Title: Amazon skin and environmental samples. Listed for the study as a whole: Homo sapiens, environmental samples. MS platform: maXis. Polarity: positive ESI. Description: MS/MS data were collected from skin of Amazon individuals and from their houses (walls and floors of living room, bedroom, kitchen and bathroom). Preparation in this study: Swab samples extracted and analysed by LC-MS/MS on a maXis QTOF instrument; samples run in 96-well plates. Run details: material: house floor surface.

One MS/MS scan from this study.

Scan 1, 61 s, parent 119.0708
101.0602, 100% C5H9O2+ (loss of H2O)
119.0690, 39% C5H11O3+ (precursor)
100.9895, 18%
82.0114, 11%
102.0211, 9%
75.0368, 9%
100.0249, 9%
88.0193, 8%
107.0145, 6%
Likely formula C5H10O3 ([M+H]+, ion C5H11O3+). Estimated probability 0.96.
